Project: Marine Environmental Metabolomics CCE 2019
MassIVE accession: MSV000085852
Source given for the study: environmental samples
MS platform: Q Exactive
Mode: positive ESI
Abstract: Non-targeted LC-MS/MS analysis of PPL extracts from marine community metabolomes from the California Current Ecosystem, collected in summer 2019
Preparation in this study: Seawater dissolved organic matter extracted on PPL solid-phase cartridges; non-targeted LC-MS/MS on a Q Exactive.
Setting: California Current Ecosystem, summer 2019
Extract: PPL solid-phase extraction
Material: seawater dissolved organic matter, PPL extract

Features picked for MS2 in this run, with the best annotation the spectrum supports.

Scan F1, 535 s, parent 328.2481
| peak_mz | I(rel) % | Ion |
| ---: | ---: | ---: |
| 81.071 | 5 |  |
| 95.086 | 5 |  |
| 98.060 | 3 |  |
| 98.097 | 3 |  |
| 99.081 | 5 |  |
| 123.081 | 5 | C8H11O+ |
| 135.117 | 3 | C10H15+ |
| 140.107 | 29 | C8H14NO+ |
| 141.091 | 5 |  |
| 158.118 | 100 | C8H16NO2+ |
| 176.128 | 42 | C8H18NO3+ |
| 310.238 | 12 |  |
| 328.248 | 32 | C18H34NO4+ precursor |
Assignment: [M+H]+ of C18H33NO4; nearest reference CC(C)CC1NC(=O)CCCCCCCC(C)OC(=O)CC1O, or a close isomer.

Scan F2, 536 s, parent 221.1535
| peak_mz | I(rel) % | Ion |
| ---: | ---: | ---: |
| 91.055 | 3 |  |
| 105.070 | 7 | C8H9+ |
| 119.086 | 8 | C9H11+ |
| 121.101 | 59 | C9H13+ |
| 123.081 | 36 | C8H11O+ |
| 131.086 | 5 | C10H11+ |
| 133.101 | 2 |  |
| 145.101 | 6 |  |
| 147.081 | 3 |  |
| 147.117 | 100 | C11H15+ |
| 161.096 | 4 |  |
| 161.132 | 3 |  |
| 163.112 | 62 | C11H15O+ |
| 165.091 | 43 | C10H13O2+ |
| 171.117 | 5 | C13H15+ |
| 174.104 | 4 |  |
| 189.127 | 72 | C13H17O+ |
| 221.153 | 74 | C14H21O2+ precursor |
Assignment: Ion formula C14H21O2+; adduct and structure open. Estimated probability 1.00.

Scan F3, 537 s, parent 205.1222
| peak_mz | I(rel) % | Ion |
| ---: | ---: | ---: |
| 85.029 | 12 | C4H5O2+ |
| 105.070 | 9 | C8H9+ |
| 107.086 | 14 | C8H11+ |
| 119.086 | 6 | C9H11+ |
| 121.065 | 8 | C8H9O+ |
| 121.101 | 8 | C9H13+ |
| 131.085 | 9 | C10H11+ |
| 135.080 | 9 | C9H11O+ |
| 145.101 | 15 |  |
| 149.023 | 8 |  |
| 149.060 | 10 | C9H9O2+ |
| 159.117 | 28 | C12H15+ |
| 163.075 | 7 | C10H11O2+ |
| 163.112 | 10 | C11H15O+ |
| 177.090 | 6 |  |
| 177.128 | 10 | C12H17O+ |
| 187.112 | 14 | C13H15O+ |
| 205.122 | 100 | C13H17O2+ precursor |
Assignment: Ion formula C13H17O2+; adduct and structure open. Estimated probability 1.00.

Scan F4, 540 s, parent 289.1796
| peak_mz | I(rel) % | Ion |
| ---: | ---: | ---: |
| 109.101 | 17 | C8H13+ |
| 119.086 | 13 | C9H11+ |
| 121.101 | 13 | C9H13+ |
| 145.101 | 15 |  |
| 157.101 | 14 | C12H13+ |
| 159.117 | 14 | C12H15+ |
| 171.117 | 17 | C13H15+ |
| 173.096 | 17 | C12H13O+ |
| 185.132 | 14 | C14H17+ |
| 187.112 | 20 | C13H15O+ |
| 215.107 | 14 | C14H15O2+ |
| 229.122 | 17 |  |
| 229.159 | 15 | C16H21O+ |
| 243.138 | 19 | C16H19O2+ |
| 243.174 | 19 | C17H23O+ |
| 271.133 | 21 |  |
| 271.170 | 47 | C18H23O2+ |
| 289.180 | 100 | C18H25O3+ precursor |
Assignment: Ion formula C18H25O3+; adduct and structure open. Estimated probability 1.00.

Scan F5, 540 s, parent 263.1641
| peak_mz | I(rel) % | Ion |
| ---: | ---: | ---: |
| 109.102 | 9 | C8H13+ |
| 119.086 | 13 | C9H11+ |
| 133.101 | 12 | C10H13+ |
| 153.054 | 11 | C8H9O3+ |
| 157.101 | 12 | C12H13+ |
| 159.117 | 12 | C12H15+ |
| 161.096 | 15 | C11H13O+ |
| 175.111 | 11 |  |
| 199.148 | 9 | C15H19+ |
| 203.107 | 100 | C13H15O2+ |
| 203.142 | 13 |  |
| 207.101 | 12 | C12H15O3+ |
| 217.123 | 13 | C14H17O2+ |
| 217.158 | 15 |  |
| 231.101 | 9 |  |
| 245.118 | 31 |  |
| 245.154 | 26 | C16H21O2+ |
| 263.165 | 70 | C16H23O3+ precursor |
Assignment: Ion formula C16H23O3+; adduct and structure open. Estimated probability 1.00.

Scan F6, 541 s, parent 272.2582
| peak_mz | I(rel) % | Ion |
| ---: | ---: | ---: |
| 86.061 | 6 | C4H8NO+ |
| 95.086 | 3 |  |
| 100.076 | 14 | C5H10NO+ |
| 213.185 | 100 | C13H25O2+ |
| 236.111 | 3 |  |
| 237.185 | 2 |  |
| 254.248 | 95 | C16H32NO+ |
| 272.258 | 57 | C16H34NO2+ precursor |
Assignment: Ion formula C16H34NO2+; adduct and structure open. Estimated probability 1.00.

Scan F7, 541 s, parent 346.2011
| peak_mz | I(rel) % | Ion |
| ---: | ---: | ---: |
| 95.086 | 4 | C7H11+ |
| 107.086 | 4 | C8H11+ |
| 119.086 | 3 | C9H11+ |
| 145.101 | 3 |  |
| 187.112 | 3 | C13H15O+ |
| 220.133 | 25 | C13H18NO2+ |
| 255.175 | 5 | C18H23O+ |
| 265.158 | 5 |  |
| 269.154 | 4 | C18H21O2+ |
| 283.134 | 3 | C18H19O3+ |
| 283.169 | 11 | C19H23O2+ |
| 286.180 | 27 | C18H24NO2+ |
| 293.152 | 3 |  |
| 301.180 | 4 | C19H25O3+ |
| 311.166 | 10 | C20H23O3+ |
| 328.193 | 4 | C20H26NO3+ |
| 329.175 | 16 | C20H25O4+ |
| 346.202 | 100 | C20H28NO4+ precursor |
Assignment: Ion formula C20H28NO4+; adduct and structure open. Estimated probability 1.00.

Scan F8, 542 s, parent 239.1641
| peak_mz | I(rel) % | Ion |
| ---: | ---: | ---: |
| 85.065 | 25 | C5H9O+ |
| 93.070 | 4 | C7H9+ |
| 95.086 | 6 | C7H11+ |
| 109.065 | 24 | C7H9O+ |
| 109.102 | 4 | C8H13+ |
| 119.086 | 5 | C9H11+ |
| 133.102 | 3 | C10H13+ |
| 137.096 | 39 | C9H13O+ |
| 151.075 | 16 | C9H11O2+ |
| 155.106 | 4 | C9H15O2+ |
| 161.096 | 4 |  |
| 165.090 | 4 |  |
| 175.148 | 4 | C13H19+ |
| 179.107 | 17 | C11H15O2+ |
| 179.142 | 5 |  |
| 193.122 | 36 | C12H17O2+ |
| 221.154 | 40 | C14H21O2+ |
| 239.164 | 100 | C14H23O3+ precursor |
Assignment: C14H23O3+; most likely C14H22O3 as [M+H]+. No structure assigned. Estimated probability 0.98.

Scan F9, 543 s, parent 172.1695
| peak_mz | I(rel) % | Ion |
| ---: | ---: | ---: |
| 81.070 | 1 |  |
| 83.086 | 1 |  |
| 85.102 | 1 |  |
| 88.076 | 21 | C4H10NO+ |
| 95.086 | 1 |  |
| 100.076 | 1 | C5H10NO+ |
| 102.092 | 11 | C5H12NO+ |
| 109.101 | 1 |  |
| 116.107 | 3 | C6H14NO+ |
| 130.966 | 1 |  |
| 148.977 | 1 |  |
| 172.170 | 100 | C10H22NO+ precursor |
Assignment: C10H22NO+; most likely C10H21NO as [M+H]+. No structure assigned. Estimated probability 0.97.
Structure candidates for C10H21NO [M+H]+, most likely first: Decanamide, CCCCCCCCCC(N)=O: 12% | N,N-Dimethyloctanamide, CCCCCCCC(=O)N(C)C: 7% | something else: 81%

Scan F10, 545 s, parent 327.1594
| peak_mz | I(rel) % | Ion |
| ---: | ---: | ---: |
| 107.086 | 9 | C8H11+ |
| 119.086 | 9 | C9H11+ |
| 173.096 | 10 | C12H13O+ |
| 185.133 | 8 | C14H17+ |
| 211.112 | 9 | C15H15O+ |
| 221.133 | 8 | C17H17+ |
| 225.128 | 11 | C16H17O+ |
| 235.111 | 9 |  |
| 239.107 | 16 | C16H15O2+ |
| 240.114 | 15 |  |
| 249.129 | 9 | C18H17O+ |
| 253.122 | 59 | C17H17O2+ |
| 267.138 | 18 | C18H19O2+ |
| 281.154 | 12 | C19H21O2+ |
| 295.133 | 29 | C19H19O3+ |
| 309.148 | 15 |  |
| 312.135 | 15 |  |
| 327.159 | 100 | C20H23O4+ precursor |
Assignment: Ion formula C20H23O4+; adduct and structure open. Estimated probability 1.00.

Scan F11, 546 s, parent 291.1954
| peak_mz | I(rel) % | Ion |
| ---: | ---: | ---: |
| 95.086 | 9 | C7H11+ |
| 107.086 | 9 | C8H11+ |
| 119.086 | 11 | C9H11+ |
| 133.101 | 13 | C10H13+ |
| 171.117 | 12 | C13H15+ |
| 175.112 | 15 | C12H15O+ |
| 185.133 | 12 | C14H17+ |
| 203.143 | 11 | C14H19O+ |
| 213.163 | 10 |  |
| 217.122 | 9 | C14H17O2+ |
| 229.158 | 14 | C16H21O+ |
| 231.138 | 11 | C15H19O2+ |
| 231.174 | 31 | C16H23O+ |
| 245.153 | 12 |  |
| 255.175 | 17 | C18H23O+ |
| 273.150 | 11 |  |
| 273.185 | 100 | C18H25O2+ |
| 291.196 | 52 | C18H27O3+ precursor |
Assignment: C18H27O3+; most likely C18H26O3 as [M+H]+. No structure assigned. Estimated probability 0.96.

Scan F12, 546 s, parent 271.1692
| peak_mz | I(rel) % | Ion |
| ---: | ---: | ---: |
| 93.070 | 10 | C7H9+ |
| 157.101 | 12 | C12H13+ |
| 161.096 | 14 | C11H13O+ |
| 169.101 | 12 | C13H13+ |
| 171.117 | 14 | C13H15+ |
| 177.091 | 12 | C11H13O2+ |
| 179.107 | 14 | C11H15O2+ |
| 187.111 | 13 | C13H15O+ |
| 211.113 | 15 | C15H15O+ |
| 211.148 | 12 |  |
| 212.238 | 11 |  |
| 213.128 | 20 | C15H17O+ |
| 215.107 | 12 | C14H15O2+ |
| 225.128 | 12 | C16H17O+ |
| 229.159 | 31 | C16H21O+ |
| 253.122 | 12 |  |
| 253.159 | 11 | C18H21O+ |
| 271.170 | 100 | C18H23O2+ precursor |
Assignment: Ion formula C18H23O2+; adduct and structure open. Estimated probability 1.00.

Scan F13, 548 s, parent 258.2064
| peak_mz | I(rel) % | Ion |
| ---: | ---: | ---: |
| 81.071 | 9 | C6H9+ |
| 83.086 | 6 | C6H11+ |
| 93.070 | 4 | C7H9+ |
| 95.086 | 8 | C7H11+ |
| 97.065 | 3 |  |
| 97.102 | 6 | C7H13+ |
| 107.086 | 7 | C8H11+ |
| 109.102 | 4 |  |
| 121.101 | 8 | C9H13+ |
| 135.117 | 3 |  |
| 163.148 | 21 | C12H19+ |
| 173.133 | 8 | C13H17+ |
| 180.175 | 22 | C12H22N+ |
| 181.159 | 10 | C12H21O+ |
| 198.185 | 5 | C12H24NO+ |
| 208.170 | 8 | C13H22NO+ |
| 223.169 | 4 | C14H23O2+ |
| 226.180 | 100 | C13H24NO2+ |
Assignment: C14H28NO3+; most likely C14H27NO3 as [M+H]+. No structure assigned. Likely class: Fatty Acyls. Estimated probability 0.99.
Structure candidates for C14H27NO3 [M+H]+, most likely first: COC(=O)CCCCCCCCCCCC(N)=O (in silico): 9% | 14-amino-14-oxotetradecanoic acid, NC(=O)CCCCCCCCCCCCC(=O)O (in silico): 3% | something else: 88%

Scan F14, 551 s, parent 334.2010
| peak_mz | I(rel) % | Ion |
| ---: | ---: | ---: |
| 107.086 | 10 | C8H11+ |
| 119.086 | 9 | C9H11+ |
| 157.101 | 10 | C12H13+ |
| 159.117 | 9 | C12H15+ |
| 171.117 | 15 | C13H15+ |
| 197.132 | 9 | C15H17+ |
| 211.148 | 11 | C16H19+ |
| 225.164 | 13 | C17H21+ |
| 239.144 | 10 | C17H19O+ |
| 253.159 | 14 | C18H21O+ |
| 257.153 | 18 |  |
| 271.169 | 55 | C18H23O2+ |
| 281.155 | 9 | C19H21O2+ |
| 299.166 | 50 | C19H23O3+ |
| 316.162 | 9 |  |
| 316.198 | 10 |  |
| 317.175 | 100 | C19H25O4+ |
| 334.205 | 20 | C19H28NO4+ precursor |
Assignment: C19H28NO4+; most likely C19H24O4 as [M+NH4]+. No structure assigned. Estimated probability 0.97.

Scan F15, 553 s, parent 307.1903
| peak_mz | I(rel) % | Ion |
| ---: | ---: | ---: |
| 95.086 | 34 | C7H11+ |
| 97.065 | 31 | C6H9O+ |
| 107.086 | 24 | C8H11+ |
| 109.065 | 29 | C7H9O+ |
| 109.102 | 26 | C8H13+ |
| 113.096 | 40 | C7H13O+ |
| 119.086 | 29 | C9H11+ |
| 155.107 | 100 | C9H15O2+ |
| 159.117 | 25 | C12H15+ |
| 187.112 | 31 | C13H15O+ |
| 205.122 | 25 | C13H17O2+ |
| 231.138 | 30 | C15H19O2+ |
| 261.186 | 37 | C17H25O2+ |
| 271.170 | 39 | C18H23O2+ |
| 288.196 | 25 |  |
| 288.698 | 25 |  |
| 289.180 | 62 | C18H25O3+ |
| 307.190 | 77 | C18H27O4+ precursor |
Assignment: Ion formula C18H27O4+; adduct and structure open. Estimated probability 0.99.

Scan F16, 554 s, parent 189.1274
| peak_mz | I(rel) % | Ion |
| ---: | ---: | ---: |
| 91.055 | 4 | C7H7+ |
| 93.070 | 3 | C7H9+ |
| 105.070 | 7 | C8H9+ |
| 119.086 | 13 | C9H11+ |
| 121.065 | 3 | C8H9O+ |
| 121.102 | 4 | C9H13+ |
| 133.101 | 11 | C10H13+ |
| 143.086 | 6 | C11H11+ |
| 145.101 | 5 |  |
| 147.080 | 32 | C10H11O+ |
| 147.117 | 7 | C11H15+ |
| 156.094 | 7 | C12H12+• |
| 160.088 | 3 |  |
| 161.096 | 9 | C11H13O+ |
| 161.133 | 7 | C12H17+ |
| 171.117 | 12 | C13H15+ |
| 174.104 | 7 | C12H14O+• |
| 189.127 | 100 | C13H17O+ precursor |
Assignment: Ion formula C13H17O+; adduct and structure open. Estimated probability 1.00.

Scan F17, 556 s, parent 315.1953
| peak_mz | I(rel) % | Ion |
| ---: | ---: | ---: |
| 133.101 | 18 | C10H13+ |
| 143.086 | 18 | C11H11+ |
| 145.101 | 17 |  |
| 157.102 | 19 | C12H13+ |
| 159.117 | 19 | C12H15+ |
| 171.117 | 56 | C13H15+ |
| 199.112 | 19 | C14H15O+ |
| 209.133 | 20 | C16H17+ |
| 213.127 | 22 | C15H17O+ |
| 241.122 | 47 |  |
| 254.248 | 21 |  |
| 255.139 | 25 | C17H19O2+ |
| 255.174 | 20 |  |
| 269.154 | 31 | C18H21O2+ |
| 269.190 | 24 |  |
| 297.149 | 36 |  |
| 297.185 | 31 | C20H25O2+ |
| 315.196 | 100 | C20H27O3+ precursor |
Assignment: Ion formula C20H27O3+; adduct and structure open. Estimated probability 1.00.

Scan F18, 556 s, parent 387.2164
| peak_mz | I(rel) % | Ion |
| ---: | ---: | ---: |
| 81.071 | 28 | C6H9+ |
| 105.070 | 30 | C8H9+ |
| 107.086 | 40 | C8H11+ |
| 109.065 | 35 | C7H9O+ |
| 121.101 | 34 | C9H13+ |
| 123.081 | 27 | C8H11O+ |
| 133.101 | 32 | C10H13+ |
| 137.060 | 50 | C8H9O2+ |
| 145.101 | 28 |  |
| 157.101 | 28 | C12H13+ |
| 161.096 | 29 | C11H13O+ |
| 175.112 | 32 | C12H15O+ |
| 203.107 | 68 | C13H15O2+ |
| 229.123 | 28 | C15H17O2+ |
| 284.258 | 53 |  |
| 369.168 | 28 |  |
| 369.209 | 54 |  |
| 387.217 | 100 | C23H31O5+ precursor |
Assignment: Ion formula C23H31O5+; adduct and structure open. Likely class: Steroids and steroid derivatives. Estimated probability 0.99.

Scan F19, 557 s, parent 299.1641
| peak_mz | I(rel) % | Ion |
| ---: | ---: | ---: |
| 81.071 | 13 | C6H9+ |
| 93.070 | 11 | C7H9+ |
| 95.086 | 13 | C7H11+ |
| 105.070 | 12 | C8H9+ |
| 119.086 | 10 | C9H11+ |
| 121.101 | 12 | C9H13+ |
| 157.101 | 16 | C12H13+ |
| 159.117 | 10 | C12H15+ |
| 169.101 | 12 | C13H13+ |
| 171.117 | 15 | C13H15+ |
| 211.113 | 11 | C15H15O+ |
| 225.127 | 11 | C16H17O+ |
| 239.106 | 15 |  |
| 239.143 | 20 |  |
| 253.159 | 22 | C18H21O+ |
| 271.169 | 15 | C18H23O2+ |
| 281.154 | 22 | C19H21O2+ |
| 299.164 | 100 | C19H23O3+ precursor |
Assignment: Ion formula C19H23O3+; adduct and structure open. Estimated probability 1.00.

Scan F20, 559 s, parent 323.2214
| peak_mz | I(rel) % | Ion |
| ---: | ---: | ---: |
| 81.071 | 37 | C6H9+ |
| 91.055 | 36 | C7H7+ |
| 93.070 | 33 | C7H9+ |
| 95.086 | 43 | C7H11+ |
| 105.070 | 50 | C8H9+ |
| 119.086 | 56 | C9H11+ |
| 121.101 | 53 | C9H13+ |
| 131.086 | 38 | C10H11+ |
| 133.101 | 100 | C10H13+ |
| 145.101 | 51 |  |
| 147.117 | 50 | C11H15+ |
| 157.101 | 55 | C12H13+ |
| 159.117 | 34 | C12H15+ |
| 161.133 | 35 | C12H17+ |
| 213.164 | 66 | C16H21+ |
| 231.174 | 63 | C16H23O+ |
| 269.118 | 48 |  |
| 287.164 | 39 |  |
Assignment: Ion formula C19H31O4+; adduct and structure open. Estimated probability 1.00.

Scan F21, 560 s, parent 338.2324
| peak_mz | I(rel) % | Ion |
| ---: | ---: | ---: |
| 109.102 | 11 | C8H13+ |
| 123.117 | 38 | C9H15+ |
| 173.132 | 9 | C13H17+ |
| 193.086 | 10 | C11H13O3+ |
| 201.164 | 17 | C15H21+ |
| 257.153 | 10 |  |
| 257.190 | 11 |  |
| 261.149 | 9 | C16H21O3+ |
| 275.165 | 14 | C17H23O3+ |
| 275.201 | 32 | C18H27O2+ |
| 285.149 | 35 |  |
| 285.185 | 10 |  |
| 293.211 | 70 |  |
| 303.159 | 15 |  |
| 303.196 | 19 | C19H27O3+ |
| 321.170 | 67 |  |
| 321.207 | 100 | C19H29O4+ |
| 338.233 | 26 | C19H32NO4+ precursor |
Assignment: C19H32NO4+; most likely C19H28O4 as [M+NH4]+. No structure assigned. Estimated probability 0.95.

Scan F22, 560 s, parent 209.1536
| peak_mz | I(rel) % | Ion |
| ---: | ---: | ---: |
| 81.070 | 5 | C6H9+ |
| 84.960 | 12 |  |
| 93.070 | 10 | C7H9+ |
| 95.086 | 6 | C7H11+ |
| 99.044 | 5 | C5H7O2+ |
| 107.086 | 12 | C8H11+ |
| 121.101 | 14 | C9H13+ |
| 131.085 | 5 | C10H11+ |
| 135.080 | 7 | C9H11O+ |
| 135.117 | 9 | C10H15+ |
| 149.096 | 11 | C10H13O+ |
| 149.133 | 8 | C11H17+ |
| 153.091 | 24 | C9H13O2+ |
| 163.112 | 7 | C11H15O+ |
| 163.149 | 10 | C12H19+ |
| 173.132 | 5 |  |
| 191.143 | 12 | C13H19O+ |
| 209.153 | 100 | C13H21O2+ precursor |
Assignment: Ion formula C13H21O2+; adduct and structure open. Estimated probability 1.00.

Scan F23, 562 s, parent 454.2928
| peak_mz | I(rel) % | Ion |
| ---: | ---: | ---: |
| 86.097 | 19 | C5H12N+ |
| 93.071 | 8 | C7H9+ |
| 95.086 | 7 | C7H11+ |
| 104.107 | 88 | C5H14NO+ |
| 107.086 | 7 | C8H11+ |
| 109.102 | 11 | C8H13+ |
| 119.086 | 10 | C9H11+ |
| 121.101 | 12 | C9H13+ |
| 123.081 | 8 | C8H11O+ |
| 125.000 | 9 | C2H6O4P+ |
| 135.081 | 7 | C9H11O+ |
| 145.102 | 7 |  |
| 159.117 | 7 | C12H15+ |
| 184.073 | 100 | C5H15NO4P+ |
| 419.205 | 7 |  |
| 436.282 | 7 |  |
| 437.169 | 7 |  |
| 454.293 | 17 | C21H45NO7P+ precursor |
Assignment: LPC 13:0, C21H44NO7P, [M+H]+; lysophosphatidylcholine by its class-specific fragments. The spectrum gives chain length, not branching or attachment site.

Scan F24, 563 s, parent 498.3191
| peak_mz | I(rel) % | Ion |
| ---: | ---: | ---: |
| 81.070 | 9 | C6H9+ |
| 83.050 | 8 | C5H7O+ |
| 86.097 | 16 | C5H12N+ |
| 93.070 | 7 | C7H9+ |
| 95.086 | 10 | C7H11+ |
| 104.107 | 20 | C5H14NO+ |
| 105.070 | 7 | C8H9+ |
| 107.086 | 10 | C8H11+ |
| 109.065 | 9 | C7H9O+ |
| 109.102 | 9 | C8H13+ |
| 119.086 | 7 | C9H11+ |
| 121.102 | 10 | C9H13+ |
| 123.081 | 9 | C8H11O+ |
| 145.101 | 10 |  |
| 149.096 | 8 | C10H13O+ |
| 157.101 | 7 | C12H13+ |
| 168.078 | 52 | C5H15NO3P+ |
| 184.073 | 100 | C5H15NO4P+ |
Assignment: C23H49NO8P+; most likely C23H48NO8P as [M+H]+. No structure assigned. Likely class: Glycerophospholipids. Estimated probability 0.92.

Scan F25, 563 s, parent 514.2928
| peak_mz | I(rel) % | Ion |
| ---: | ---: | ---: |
| 86.097 | 27 | C5H12N+ |
| 104.107 | 96 | C5H14NO+ |
| 125.000 | 12 | C2H6O4P+ |
| 184.073 | 100 | C5H15NO4P+ |
| 496.282 | 6 |  |
| 514.293 | 11 | C26H45NO7P+ precursor |
Assignment: [M+H]+ of LPC 18:5, C26H44NO7P (rule-based lipid annotation).

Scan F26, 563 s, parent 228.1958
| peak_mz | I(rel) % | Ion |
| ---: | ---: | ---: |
| 81.071 | 48 | C6H9+ |
| 83.086 | 39 | C6H11+ |
| 93.070 | 11 | C7H9+ |
| 95.086 | 100 | C7H11+ |
| 97.065 | 9 | C6H9O+ |
| 97.102 | 26 | C7H13+ |
| 107.086 | 8 | C8H11+ |
| 109.102 | 56 | C8H13+ |
| 119.086 | 18 | C9H11+ |
| 123.117 | 8 | C9H15+ |
| 133.101 | 23 | C10H13+ |
| 137.096 | 10 |  |
| 147.117 | 11 | C11H15+ |
| 151.149 | 9 | C11H19+ |
| 175.148 | 63 | C13H19+ |
| 193.159 | 25 | C13H21O+ |
| 211.169 | 9 | C13H23O2+ |
| 228.199 | 11 | C13H26NO2+ precursor |
Assignment: Ion formula C13H26NO2+; adduct and structure open. Likely class: Fatty Acyls. Estimated probability 1.00.

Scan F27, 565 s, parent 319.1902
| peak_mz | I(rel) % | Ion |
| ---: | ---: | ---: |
| 81.071 | 19 | C6H9+ |
| 107.086 | 27 | C8H11+ |
| 119.086 | 21 | C9H11+ |
| 121.102 | 19 | C9H13+ |
| 145.101 | 23 |  |
| 157.101 | 24 | C12H13+ |
| 159.117 | 22 | C12H15+ |
| 171.117 | 20 | C13H15+ |
| 223.149 | 22 |  |
| 237.164 | 22 |  |
| 255.174 | 33 |  |
| 259.134 | 23 | C16H19O3+ |
| 259.169 | 21 | C17H23O2+ |
| 273.185 | 55 | C18H25O2+ |
| 283.170 | 71 | C19H23O2+ |
| 301.141 | 21 |  |
| 301.180 | 68 | C19H25O3+ |
| 319.191 | 100 | C19H27O4+ precursor |
Assignment: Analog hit: parthenolide | C=C1C(=O)OC2C1CCC(C)=CCCC1(C)OC21 | [M+H]+ | delta +70.0419 | +C4H6O. So [M+H]+ of C19H26O4. The formula is firmer than the structure.

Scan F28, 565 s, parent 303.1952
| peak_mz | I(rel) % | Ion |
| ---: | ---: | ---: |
| 119.086 | 25 | C9H11+ |
| 121.101 | 20 | C9H13+ |
| 133.101 | 23 | C10H13+ |
| 145.101 | 24 |  |
| 157.101 | 26 | C12H13+ |
| 159.117 | 22 | C12H15+ |
| 171.117 | 23 | C13H15+ |
| 183.117 | 21 | C14H15+ |
| 197.132 | 20 |  |
| 201.127 | 20 | C14H17O+ |
| 225.128 | 20 | C16H17O+ |
| 229.123 | 19 | C15H17O2+ |
| 243.137 | 33 |  |
| 257.154 | 47 | C17H21O2+ |
| 257.190 | 62 | C18H25O+ |
| 285.149 | 51 |  |
| 285.185 | 81 | C19H25O2+ |
| 303.196 | 100 | C19H27O3+ precursor |
Assignment: Ion formula C19H27O3+; adduct and structure open. Estimated probability 1.00.

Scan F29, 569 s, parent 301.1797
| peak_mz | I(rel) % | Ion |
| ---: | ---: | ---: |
| 107.086 | 15 | C8H11+ |
| 133.101 | 16 | C10H13+ |
| 145.101 | 14 |  |
| 157.101 | 16 | C12H13+ |
| 159.117 | 15 | C12H15+ |
| 171.117 | 16 | C13H15+ |
| 195.117 | 14 | C15H15+ |
| 199.112 | 15 | C14H15O+ |
| 227.143 | 14 |  |
| 237.164 | 15 | C18H21+ |
| 240.232 | 36 |  |
| 241.123 | 23 | C16H17O2+ |
| 241.159 | 22 | C17H21O+ |
| 255.138 | 24 | C17H19O2+ |
| 255.175 | 35 | C18H23O+ |
| 283.134 | 21 |  |
| 283.169 | 52 | C19H23O2+ |
| 301.180 | 100 | C19H25O3+ precursor |
Assignment: Ion formula C19H25O3+; adduct and structure open. Estimated probability 0.99.
